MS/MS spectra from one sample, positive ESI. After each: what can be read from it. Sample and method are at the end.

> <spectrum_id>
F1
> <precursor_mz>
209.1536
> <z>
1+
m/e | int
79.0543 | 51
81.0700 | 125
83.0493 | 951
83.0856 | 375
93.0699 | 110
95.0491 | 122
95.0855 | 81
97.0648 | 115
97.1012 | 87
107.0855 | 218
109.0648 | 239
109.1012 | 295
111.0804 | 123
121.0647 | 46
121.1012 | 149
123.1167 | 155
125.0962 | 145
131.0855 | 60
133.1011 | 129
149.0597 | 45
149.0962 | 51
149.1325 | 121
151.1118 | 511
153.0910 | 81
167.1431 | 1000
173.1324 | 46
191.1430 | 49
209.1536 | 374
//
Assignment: Composition C13H21O2+; not identified further. (p = 1.00). RT 8.2 min.
Peak assignments: 209.1536: C13H21O2+ (precursor); 191.1430: C13H19O+ (H2O lost); 173.1324: C13H17+ (2 H2O lost); 167.1431: C11H19O+ (C2H2O lost); 153.0910: C9H13O2+ (C4H8 lost); 151.1118: C10H15O+ (C3H6O lost); 149.1325: C11H17+ (C2H4O2 lost); 149.0962: C10H13O+ (C3H8O lost); 133.1011: C10H13+ (C3H8O2 lost); 131.0855: C10H11+ (C3H10O2 lost); 125.0962: C8H13O+ (C5H8O lost); 123.1167: C9H15+ (C4H6O2 lost); 121.0647: C8H9O+ (C5H12O lost); 111.0804: C7H11O+ (C6H10O lost); 109.1012: C8H13+ (C5H8O2 lost); 109.0648: C7H9O+ (C6H12O lost); 107.0855: C8H11+ (C5H10O2 lost); 97.1012: C7H13+ (C6H8O2 lost); 97.0648: C6H9O+ (C7H12O lost); 95.0855: C7H11+ (C6H10O2 lost); 95.0491: C6H7O+ (C7H14O lost); 93.0699: C7H9+ (C6H12O2 lost); 83.0856: C6H11+ (C7H10O2 lost); 83.0493: C5H7O+ (C8H14O lost); 81.0700: C6H9+ (C7H12O2 lost); 79.0543: C6H7+ (C7H14O2 lost)

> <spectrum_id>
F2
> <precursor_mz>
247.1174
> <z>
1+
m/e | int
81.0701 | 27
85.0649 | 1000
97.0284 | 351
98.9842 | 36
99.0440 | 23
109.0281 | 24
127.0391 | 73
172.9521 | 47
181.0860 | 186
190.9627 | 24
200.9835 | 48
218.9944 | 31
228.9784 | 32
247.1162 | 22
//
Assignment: Composition C11H19O6+; not identified further. (p = 0.99). RT 8.1 min.
Peak assignments: 247.1162: C11H19O6+ (precursor); 181.0860: C10H13O3+ (CH6O3 lost); 127.0391: C6H7O3+ (C5H12O3 lost); 97.0284: C5H5O2+ (C6H14O4 lost); 85.0649: C5H9O+ (C6H10O5 lost)

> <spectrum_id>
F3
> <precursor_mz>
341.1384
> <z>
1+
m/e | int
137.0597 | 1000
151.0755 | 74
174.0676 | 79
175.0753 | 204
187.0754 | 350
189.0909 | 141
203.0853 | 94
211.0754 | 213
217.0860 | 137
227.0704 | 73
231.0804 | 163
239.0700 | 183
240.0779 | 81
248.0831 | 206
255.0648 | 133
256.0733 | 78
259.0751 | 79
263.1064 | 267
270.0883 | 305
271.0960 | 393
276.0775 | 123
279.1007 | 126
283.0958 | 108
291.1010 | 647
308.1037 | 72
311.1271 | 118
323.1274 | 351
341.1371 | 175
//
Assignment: Composition C20H21O5+; not identified further. Likely class: Furanoid lignans. (p = 1.00). RT 8.1 min.
Peak assignments: 341.1371: C20H21O5+ (precursor); 323.1274: C20H19O4+ (H2O lost); 311.1271: C19H19O4+ (CH2O lost); 291.1010: C19H15O3+ (CH6O2 lost); 283.0958: C17H15O4+ (C3H6O lost); 279.1007: C18H15O3+ (C2H6O2 lost); 276.0775: C18H12O3+•; 271.0960: C16H15O4+ (C4H6O lost); 270.0883: C16H14O4+•; 263.1064: C18H15O2+ (C2H6O3 lost); 259.0751: C18H11O2+ (C2H10O3 lost); 255.0648: C15H11O4+ (C5H10O lost); 248.0831: C17H12O2+•; 239.0700: C15H11O3+ (C5H10O2 lost); 231.0804: C17H11O+ (C3H10O4 lost); 227.0704: C14H11O3+ (C6H10O2 lost); 217.0860: C13H13O3+ (C7H8O2 lost); 211.0754: C14H11O2+ (C6H10O3 lost); 203.0853: C16H11+ (C4H10O5 lost); 189.0909: C12H13O2+ (C8H8O3 lost); 187.0754: C12H11O2+ (C8H10O3 lost); 175.0753: C11H11O2+ (C9H10O3 lost); 151.0755: C9H11O2+ (C11H10O3 lost); 137.0597: C8H9O2+

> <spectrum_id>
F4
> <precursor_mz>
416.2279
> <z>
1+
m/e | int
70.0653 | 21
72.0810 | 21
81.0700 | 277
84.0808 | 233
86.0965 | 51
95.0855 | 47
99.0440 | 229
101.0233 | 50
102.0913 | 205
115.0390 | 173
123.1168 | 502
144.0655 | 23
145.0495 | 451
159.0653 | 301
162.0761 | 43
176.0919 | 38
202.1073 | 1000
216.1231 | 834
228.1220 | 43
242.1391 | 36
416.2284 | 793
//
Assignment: Likely formula C20H33NO8 ([M+H]+, ion C20H34NO8+). (p = 0.94). RT 8.0 min.
Peak assignments: 416.2284: C20H34NO8+ (precursor); 228.1220: C11H18NO4+ (C9H16O4 lost); 216.1231: C10H18NO4+; 202.1073: C9H16NO4+; 162.0761: C6H12NO4+; 159.0653: C7H11O4+; 145.0495: C6H9O4+; 123.1168: C9H15+; 115.0390: C5H7O3+; 102.0913: C5H12NO+; 101.0233: C4H5O3+; 99.0440: C5H7O2+; 95.0855: C7H11+; 86.0965: C5H12N+; 84.0808: C5H10N+; 81.0700: C6H9+

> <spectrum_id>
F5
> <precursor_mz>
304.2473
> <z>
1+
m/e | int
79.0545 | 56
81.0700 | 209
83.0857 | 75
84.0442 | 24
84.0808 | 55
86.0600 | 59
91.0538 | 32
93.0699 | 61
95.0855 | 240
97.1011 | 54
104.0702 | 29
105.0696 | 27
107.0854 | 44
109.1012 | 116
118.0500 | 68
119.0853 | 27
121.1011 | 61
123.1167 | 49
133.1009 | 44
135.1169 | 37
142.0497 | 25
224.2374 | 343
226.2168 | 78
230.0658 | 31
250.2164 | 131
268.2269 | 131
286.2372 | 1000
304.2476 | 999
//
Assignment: Likely formula C16H33NO4 ([M+H]+, ion C16H34NO4+). (p = 0.94). RT 8.1 min.
Peak assignments: 304.2476: C16H34NO4+ (precursor); 286.2372: C16H32NO3+ (H2O lost); 268.2269: C16H30NO2+ (2 H2O lost); 250.2164: C16H28NO+ (3 H2O lost); 226.2168: C14H28NO+ (C2H6O3 lost); 224.2374: C15H30N+ (CH4O4 lost); 133.1009: C10H13+ (C6H21NO4 lost); 123.1167: C9H15+ (C7H19NO4 lost); 118.0500: C4H8NO3+ (C12H26O lost); 109.1012: C8H13+ (C8H21NO4 lost); 107.0854: C8H11+ (C8H23NO4 lost); 97.1011: C7H13+; 95.0855: C7H11+; 93.0699: C7H9+; 86.0600: C4H8NO+; 84.0808: C5H10N+; 83.0857: C6H11+; 81.0700: C6H9+; 79.0545: C6H7+

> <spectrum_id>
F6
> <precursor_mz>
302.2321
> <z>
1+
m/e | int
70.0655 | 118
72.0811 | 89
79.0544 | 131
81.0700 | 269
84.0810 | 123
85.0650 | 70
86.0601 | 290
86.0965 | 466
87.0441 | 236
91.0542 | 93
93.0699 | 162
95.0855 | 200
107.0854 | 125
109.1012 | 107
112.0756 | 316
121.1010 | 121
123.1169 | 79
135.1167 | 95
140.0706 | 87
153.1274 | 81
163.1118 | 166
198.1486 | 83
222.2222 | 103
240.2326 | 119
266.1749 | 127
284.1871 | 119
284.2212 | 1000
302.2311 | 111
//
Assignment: Likely formula C16H31NO4 ([M+H]+, ion C16H32NO4+). (p = 0.82). RT 8.0 min.
Peak assignments: 302.2311: C16H32NO4+ (precursor); 284.2212: C16H30NO3+ (H2O lost); 240.2326: C15H30NO+ (CH2O3 lost); 222.2222: C15H28N+ (CH4O4 lost); 198.1486: C11H20NO2+ (C5H12O2 lost); 163.1118: C11H15O+ (C5H17NO3 lost); 153.1274: C10H17O+ (C6H15NO3 lost); 140.0706: C7H10NO2+ (C9H22O2 lost); 135.1167: C10H15+ (C6H17NO4 lost); 123.1169: C9H15+ (C7H17NO4 lost); 112.0756: C6H10NO+ (C10H22O3 lost); 109.1012: C8H13+ (C8H19NO4 lost); 107.0854: C8H11+ (C8H21NO4 lost); 95.0855: C7H11+; 93.0699: C7H9+; 91.0542: C7H7+; 87.0441: C4H7O2+; 86.0965: C5H12N+; 86.0601: C4H8NO+; 85.0650: C5H9O+; 84.0810: C5H10N+; 81.0700: C6H9+; 79.0544: C6H7+; 72.0811: C4H10N+; 70.0655: C4H8N+

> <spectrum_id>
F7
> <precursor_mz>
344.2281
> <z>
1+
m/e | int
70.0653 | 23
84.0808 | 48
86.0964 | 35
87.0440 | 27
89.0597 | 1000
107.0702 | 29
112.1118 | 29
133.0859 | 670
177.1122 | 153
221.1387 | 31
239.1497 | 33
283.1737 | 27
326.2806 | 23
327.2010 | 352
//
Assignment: C14H30O8, seen as [M+NH4]+; assigned to heptaethylene glycol, OCCOCCOCCOCCOCCOCCOCCO. Likely class: Organooxygen compounds. (p = 0.95). RT 8.0 min.
Peak assignments: 327.2010: C14H31O8+ (NH3 lost); 177.1122: C8H17O4+ from *CCOCCOCCOCCO; 133.0859: C6H13O3+ from *CCOCCOCCO; 89.0597: C4H9O2+ from *CCOCCO
Candidates for C14H30O8 [M+NH4]+, with the chance of each: heptaethylene glycol, OCCOCCOCCOCCOCCOCCOCCO (95%); something else (5%)

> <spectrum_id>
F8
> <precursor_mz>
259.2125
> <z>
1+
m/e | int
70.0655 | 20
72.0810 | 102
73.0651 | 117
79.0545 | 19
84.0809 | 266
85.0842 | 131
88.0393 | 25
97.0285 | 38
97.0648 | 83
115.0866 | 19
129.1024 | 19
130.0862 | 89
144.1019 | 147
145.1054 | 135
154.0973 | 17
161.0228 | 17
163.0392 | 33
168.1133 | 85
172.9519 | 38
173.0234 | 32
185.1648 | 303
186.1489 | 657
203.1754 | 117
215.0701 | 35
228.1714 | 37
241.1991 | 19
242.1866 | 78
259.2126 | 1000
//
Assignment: Composition C12H27N4O2+; not identified further. (p = 0.95). RT 8.1 min.
Peak assignments: 259.2126: C12H27N4O2+ (precursor); 242.1866: C12H24N3O2+ (NH3 lost); 228.1714: C11H22N3O2+ (CH5N lost); 203.1754: C10H23N2O2+ (C2H4N2 lost); 186.1489: C10H20NO2+ (C2H7N3 lost); 185.1648: C10H21N2O+ (C2H6N2O lost); 144.1019: C7H14NO2+ (C5H13N3 lost); 130.0862: C6H12NO2+ (C6H15N3 lost); 97.0648: C6H9O+ (C6H18N4O lost); 97.0285: C5H5O2+ (C7H22N4 lost); 84.0809: C5H10N+ (C7H17N3O2 lost); 73.0651: C4H9O+ (C8H18N4O lost); 72.0810: C4H10N+ (C8H17N3O2 lost)

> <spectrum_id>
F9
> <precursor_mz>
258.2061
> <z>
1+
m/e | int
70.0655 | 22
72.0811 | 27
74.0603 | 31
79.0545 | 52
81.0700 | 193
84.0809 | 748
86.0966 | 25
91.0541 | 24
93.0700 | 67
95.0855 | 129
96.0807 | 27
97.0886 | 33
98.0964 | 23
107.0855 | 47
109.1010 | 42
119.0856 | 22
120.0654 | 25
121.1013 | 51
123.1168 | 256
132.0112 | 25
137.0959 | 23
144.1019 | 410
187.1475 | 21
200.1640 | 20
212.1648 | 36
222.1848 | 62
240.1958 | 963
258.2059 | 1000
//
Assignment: Composition C14H28NO3+; not identified further. (p = 0.98). RT 8.0 min.
Peak assignments: 258.2059: C14H28NO3+ (precursor); 240.1958: C14H26NO2+ (H2O lost); 222.1848: C14H24NO+ (2 H2O lost); 144.1019: C7H14NO2+ (C7H14O lost); 123.1168: C9H15+ (C5H13NO3 lost); 109.1010: C8H13+ (C6H15NO3 lost); 107.0855: C8H11+ (C6H17NO3 lost); 95.0855: C7H11+ (C7H17NO3 lost); 93.0700: C7H9+ (C7H19NO3 lost); 84.0809: C5H10N+ (C9H18O3 lost); 81.0700: C6H9+ (C8H19NO3 lost); 79.0545: C6H7+ (C8H21NO3 lost)

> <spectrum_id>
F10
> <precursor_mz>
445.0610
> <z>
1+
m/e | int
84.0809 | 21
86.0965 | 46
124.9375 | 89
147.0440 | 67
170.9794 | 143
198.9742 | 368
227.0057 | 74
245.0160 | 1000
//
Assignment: No confident match or formula. RT 8.1 min.

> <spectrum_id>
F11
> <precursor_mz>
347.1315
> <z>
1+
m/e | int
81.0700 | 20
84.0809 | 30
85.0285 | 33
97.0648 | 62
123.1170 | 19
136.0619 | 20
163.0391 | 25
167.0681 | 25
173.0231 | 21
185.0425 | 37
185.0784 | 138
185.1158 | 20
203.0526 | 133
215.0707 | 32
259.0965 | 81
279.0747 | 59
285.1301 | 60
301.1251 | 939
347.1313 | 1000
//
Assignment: Likely formula C13H24O9 ([M+Na]+, ion C13H24NaO9+). (p = 0.95). RT 8.2 min.
Peak assignments: 347.1313: C13H24NaO9+ (precursor); 301.1251: C12H22NaO7+ (CH2O2 lost); 285.1301: C12H22NaO6+ (CH2O3 lost); 203.0526: C6H12NaO6+ (C7H12O3 lost); 185.0784: C7H14NaO4+ (C6H10O5 lost); 97.0648: C6H9O+
Candidates for C13H24O9 [M+Na]+, with the chance of each: O=C(O)C(O)CCCCCOC1OC(CO)C(O)C(O)C1O (in silico) (11%); something else (89%)

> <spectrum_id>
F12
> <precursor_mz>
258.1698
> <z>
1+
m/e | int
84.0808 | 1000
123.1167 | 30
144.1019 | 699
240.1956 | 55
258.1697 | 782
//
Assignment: Composition C13H24NO4+; not identified further. (p = 0.97). RT 8.0 min.
Peak assignments: 258.1697: C13H24NO4+ (precursor); 144.1019: C7H14NO2+ (C6H10O2 lost); 84.0808: C5H10N+ (C8H14O4 lost)

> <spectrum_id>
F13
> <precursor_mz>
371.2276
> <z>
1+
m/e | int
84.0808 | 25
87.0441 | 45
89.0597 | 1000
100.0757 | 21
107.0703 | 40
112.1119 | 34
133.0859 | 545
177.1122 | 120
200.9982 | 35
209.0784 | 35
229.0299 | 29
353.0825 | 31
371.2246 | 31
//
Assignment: C16H34O9, seen as [M+H]+; assigned to Octaethylene glycol, OCCOCCOCCOCCOCCOCCOCCOCCO. Likely class: Organooxygen compounds. (p = 0.91). RT 8.1 min.
Peak assignments: 371.2246: C16H35O9+ (precursor); 177.1122: C8H17O4+ from *CCOCCOCCOCCO; 133.0859: C6H13O3+ from *CCOCCOCCO; 107.0703: C4H11O3+ from *OCCOCCO; 89.0597: C4H9O2+ from *CCOCCO; 87.0441: C4H7O2+
Candidates for C16H34O9 [M+H]+, with the chance of each: Octaethylene glycol, OCCOCCOCCOCCOCCOCCOCCOCCO (91%); something else (9%)

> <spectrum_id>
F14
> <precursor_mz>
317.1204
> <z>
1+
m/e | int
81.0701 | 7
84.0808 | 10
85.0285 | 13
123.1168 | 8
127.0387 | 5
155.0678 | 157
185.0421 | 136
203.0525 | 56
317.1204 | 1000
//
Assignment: Likely formula C12H22O8 ([M+Na]+, ion C12H22NaO8+). (p = 1.00). RT 8.2 min.
Peak assignments: 317.1204: C12H22NaO8+ (precursor); 203.0525: C6H12NaO6+ (C6H10O2 lost); 185.0421: C6H10NaO5+ (C6H12O3 lost); 155.0678: C6H12NaO3+ (C6H10O5 lost); 123.1168: C9H15+ (C3H7NaO8 lost); 85.0285: C4H5O2+; 81.0701: C6H9+

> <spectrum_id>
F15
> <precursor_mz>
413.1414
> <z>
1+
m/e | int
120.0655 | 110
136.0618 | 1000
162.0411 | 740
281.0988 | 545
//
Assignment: Neutral formula C15H20N6O8 ([M+H]+); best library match N6-Threonylcarbamoyladenosine, SMILES CC(O)C(NC(=O)Nc1ncnc2c1ncn2C1OC(CO)C(O)C1O)C(=O)O. Regioisomers cannot be ruled out by MS2. Belongs to Purine nucleosides. RT 8.1 min.
Peak assignments: 281.0988: C10H13N6O4+ from *n1cnc2c(NC(=O)NC(C(=O)O)C(C)O)ncnc21; 162.0411: C6H4N5O+; 136.0618: C5H6N5+ protonated adenine; 120.0655: C4H10NO3+ from *NC(C(=O)O)C(C)O

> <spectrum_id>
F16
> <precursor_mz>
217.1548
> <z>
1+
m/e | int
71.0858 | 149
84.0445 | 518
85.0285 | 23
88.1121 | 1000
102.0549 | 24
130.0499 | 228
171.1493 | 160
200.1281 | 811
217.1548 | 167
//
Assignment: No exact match. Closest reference: Theanine, CCNC(=O)CCC(N)C(=O)O ([M+H]+ 175.1077), shifted by +42.0470 (+C3H6). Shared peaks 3, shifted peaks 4. Ion C10H21N2O3+, neutral C10H20N2O3. The scaffold is a hypothesis. RT 7.9 min.
Peak assignments: 217.1548: C10H21N2O3+ (precursor); 200.1281: C10H18NO3+ (NH3 lost); 171.1493: C9H19N2O+ (CH2O2 lost); 130.0499: C5H8NO3+ (C5H13N lost); 88.1121: C5H14N+ (C5H7NO3 lost); 85.0285: C4H5O2+ (C6H16N2O lost); 84.0445: C4H6NO+ (C6H15NO2 lost)

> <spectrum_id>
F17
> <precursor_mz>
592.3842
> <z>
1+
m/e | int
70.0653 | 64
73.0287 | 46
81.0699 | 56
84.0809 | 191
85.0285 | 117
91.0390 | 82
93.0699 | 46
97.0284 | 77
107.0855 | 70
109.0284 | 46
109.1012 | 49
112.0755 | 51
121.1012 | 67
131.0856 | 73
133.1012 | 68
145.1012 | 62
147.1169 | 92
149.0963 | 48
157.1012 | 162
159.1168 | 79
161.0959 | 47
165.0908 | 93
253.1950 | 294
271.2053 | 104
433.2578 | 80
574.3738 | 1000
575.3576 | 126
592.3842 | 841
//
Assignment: Likely formula C33H53NO8 ([M+H]+, ion C33H54NO8+). Likely class: Steroids and steroid derivatives. (p = 0.98). RT 8.1 min.
Peak assignments: 592.3842: C33H54NO8+ (precursor); 575.3576: C33H51O8+ (NH3 lost); 574.3738: C33H52NO7+ (H2O lost); 433.2578: C25H37O6+ (C8H17NO2 lost); 271.2053: C19H27O+; 253.1950: C19H25+; 165.0908: C10H13O2+; 161.0959: C11H13O+; 159.1168: C12H15+; 157.1012: C12H13+; 149.0963: C10H13O+; 147.1169: C11H15+; 145.1012: C11H13+; 133.1012: C10H13+; 131.0856: C10H11+; 112.0755: C6H10NO+; 109.1012: C8H13+; 109.0284: C6H5O2+; 107.0855: C8H11+; 97.0284: C5H5O2+; 93.0699: C7H9+; 91.0390: C3H7O3+; 85.0285: C4H5O2+; 84.0809: C5H10N+; 81.0699: C6H9+; 73.0287: C3H5O2+; 70.0653: C4H8N+
Candidates for C33H53NO8 [M+H]+, with the chance of each: CC1CNC2(OC3CC4C5CC=C6CC(OC7OC(CO)C(O)C(O)C7O)CCC6(C)C5CCC4(C)C3C2C)C(O)C1 (in silico) (15%); something else (85%)

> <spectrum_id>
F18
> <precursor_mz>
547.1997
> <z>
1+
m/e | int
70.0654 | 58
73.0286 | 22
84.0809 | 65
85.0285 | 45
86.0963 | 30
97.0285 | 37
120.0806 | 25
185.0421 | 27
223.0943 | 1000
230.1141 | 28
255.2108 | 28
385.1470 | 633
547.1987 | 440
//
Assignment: Likely formula C22H36O14 ([M+Na]+, ion C22H36NaO14+). (p = 0.96). RT 8.2 min.
Peak assignments: 547.1987: C22H36NaO14+ (precursor); 385.1470: C16H26NaO9+ (C6H10O5 lost); 223.0943: C10H16NaO4+; 85.0285: C4H5O2+

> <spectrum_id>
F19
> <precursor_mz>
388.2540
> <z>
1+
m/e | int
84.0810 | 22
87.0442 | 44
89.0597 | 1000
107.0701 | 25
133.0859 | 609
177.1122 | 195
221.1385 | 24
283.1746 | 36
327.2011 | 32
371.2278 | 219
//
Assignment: C16H34O9, seen as [M+NH4]+; assigned to Octaethylene glycol, OCCOCCOCCOCCOCCOCCOCCOCCO. Likely class: Organooxygen compounds. (p = 0.91). RT 8.1 min.
Peak assignments: 371.2278: C16H35O9+ (NH3 lost); 177.1122: C8H17O4+ from *CCOCCOCCOCCO; 133.0859: C6H13O3+ from *CCOCCOCCO; 89.0597: C4H9O2+ from *CCOCCO; 87.0442: C4H7O2+
Candidates for C16H34O9 [M+NH4]+, with the chance of each: Octaethylene glycol, OCCOCCOCCOCCOCCOCCOCCOCCO (91%); something else (9%)

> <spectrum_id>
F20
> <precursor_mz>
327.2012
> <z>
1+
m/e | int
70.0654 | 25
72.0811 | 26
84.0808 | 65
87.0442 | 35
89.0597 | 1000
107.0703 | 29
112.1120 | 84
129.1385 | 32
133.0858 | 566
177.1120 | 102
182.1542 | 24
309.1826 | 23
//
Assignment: C14H30O8, seen as [M+H]+; assigned to heptaethylene glycol, OCCOCCOCCOCCOCCOCCOCCO. Likely class: Organooxygen compounds. (p = 0.96). RT 8.0 min.
Peak assignments: 177.1120: C8H17O4+ from *CCOCCOCCOCCO; 133.0858: C6H13O3+ from *CCOCCOCCO; 89.0597: C4H9O2+ from *CCOCCO
Candidates for C14H30O8 [M+H]+, with the chance of each: heptaethylene glycol, OCCOCCOCCOCCOCCOCCOCCO (96%); something else (4%)

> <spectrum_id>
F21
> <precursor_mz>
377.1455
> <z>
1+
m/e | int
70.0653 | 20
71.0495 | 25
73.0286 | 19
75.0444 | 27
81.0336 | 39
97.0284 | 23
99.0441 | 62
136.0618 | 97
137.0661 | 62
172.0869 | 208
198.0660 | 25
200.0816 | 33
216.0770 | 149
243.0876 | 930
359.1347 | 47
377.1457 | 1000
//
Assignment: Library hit: Riboflavin; C17H20N4O6; [M+H]+; Cc1cc2nc3c(O)nc(=O)nc-3n(CC(O)C(O)C(O)CO)c2cc1C. No standard was run, so an isomer is possible. (Pteridines and derivatives). RT 8.2 min.
Peak assignments: 377.1457: C17H21N4O6+ (precursor); 359.1347: C17H19N4O5+ (H2O lost); 243.0876: C12H11N4O2+ from *n1c2nc(=O)nc(O)c-2nc2cc(C)c(C)cc21; 216.0770: C11H10N3O2+ (C6H11NO4 lost); 200.0816: C11H10N3O+ (C6H11NO5 lost); 172.0869: C10H10N3+; 99.0441: C5H7O2+; 81.0336: C5H5O+; 75.0444: C3H7O2+; 73.0286: C3H5O2+; 71.0495: C4H7O+

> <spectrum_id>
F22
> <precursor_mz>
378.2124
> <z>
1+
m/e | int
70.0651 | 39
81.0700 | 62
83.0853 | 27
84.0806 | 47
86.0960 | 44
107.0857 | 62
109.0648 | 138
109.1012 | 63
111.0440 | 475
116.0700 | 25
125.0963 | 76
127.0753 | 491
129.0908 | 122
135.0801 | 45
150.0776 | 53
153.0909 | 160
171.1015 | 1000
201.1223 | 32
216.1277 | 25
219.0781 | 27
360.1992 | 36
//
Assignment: Precursor ion composition C17H32NO8+; no structure assigned. RT 8.0 min.
Peak assignments: 171.1015: C9H15O3+; 153.0909: C9H13O2+; 135.0801: C9H11O+; 129.0908: C7H13O2+; 127.0753: C7H11O2+; 125.0963: C8H13O+; 111.0440: C6H7O2+; 109.1012: C8H13+; 109.0648: C7H9O+; 107.0857: C8H11+; 86.0960: C5H12N+; 84.0806: C5H10N+; 81.0700: C6H9+

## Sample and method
Source: Solanum lycopersicum
Acquired on: Q Exactive
Study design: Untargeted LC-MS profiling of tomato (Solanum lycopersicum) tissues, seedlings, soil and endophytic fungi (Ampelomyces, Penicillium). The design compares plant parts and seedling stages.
Extract: methanol-water (1:1)
Material: Seedling
Time: 48h
Method: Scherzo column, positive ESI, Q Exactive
Dataset: Tomato Endophyte Positive Mode
